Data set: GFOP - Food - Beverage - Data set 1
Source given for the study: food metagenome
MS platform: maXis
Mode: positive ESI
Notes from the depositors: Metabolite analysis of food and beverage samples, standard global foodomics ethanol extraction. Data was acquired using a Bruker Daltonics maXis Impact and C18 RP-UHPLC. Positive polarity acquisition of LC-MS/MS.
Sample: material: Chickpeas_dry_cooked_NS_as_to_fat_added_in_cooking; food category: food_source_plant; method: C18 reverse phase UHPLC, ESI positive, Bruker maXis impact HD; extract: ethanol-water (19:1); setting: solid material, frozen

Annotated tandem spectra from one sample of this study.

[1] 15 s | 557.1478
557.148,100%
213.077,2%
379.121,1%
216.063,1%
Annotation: C19H34KO16+; most likely C19H34O16 as [M+K]+. No structure assigned. Class: Organooxygen compounds. This ion alone may not settle the call. (p = 0.91).
Assigned peaks: 557.148 = C19H34KO16+ (precursor); 379.121 = C15H23O11+; 216.063 = C9H12O6+•; 213.077 = C10H13O5+

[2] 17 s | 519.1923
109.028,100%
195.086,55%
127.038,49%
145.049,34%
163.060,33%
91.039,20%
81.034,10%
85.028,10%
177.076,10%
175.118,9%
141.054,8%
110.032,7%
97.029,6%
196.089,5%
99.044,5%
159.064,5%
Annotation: The ion is C19H35O16+. Class: Organooxygen compounds. (p = 0.99).
Assigned peaks: 195.086 = C7H15O6+; 177.076 = C7H13O5+; 163.060 = C6H11O5+; 159.064 = C7H11O4+; 145.049 = C6H9O4+; 141.054 = C7H9O3+; 127.038 = C6H7O3+; 109.028 = C6H5O2+; 99.044 = C5H7O2+; 97.029 = C5H5O2+; 91.039 = C3H7O3+; 85.028 = C4H5O2+; 81.034 = C5H5O+

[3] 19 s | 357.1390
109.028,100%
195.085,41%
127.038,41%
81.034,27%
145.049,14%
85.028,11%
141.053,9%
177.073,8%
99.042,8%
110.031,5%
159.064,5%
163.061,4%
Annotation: C13H25O11+; most likely C13H24O11 as [M+H]+. No structure assigned. (p = 0.98).
Structure candidates for C13H24O11 [M+H]+, most likely first: galactopinitol A, COC1C(O)C(O)C(O)C(OC2OC(CO)C(O)C(O)C2O)C1O: 0.06; 4-O-Methylgalactinol, COC1C(O)C(O)C(O)C(O)C1OC1OC(CO)C(O)C(O)C1O: 0.05; not listed: 0.89
Assigned peaks: 195.085 = C7H15O6+; 163.061 = C6H11O5+; 145.049 = C6H9O4+; 127.038 = C6H7O3+; 109.028 = C6H5O2+; 85.028 = C4H5O2+; 81.034 = C5H5O+
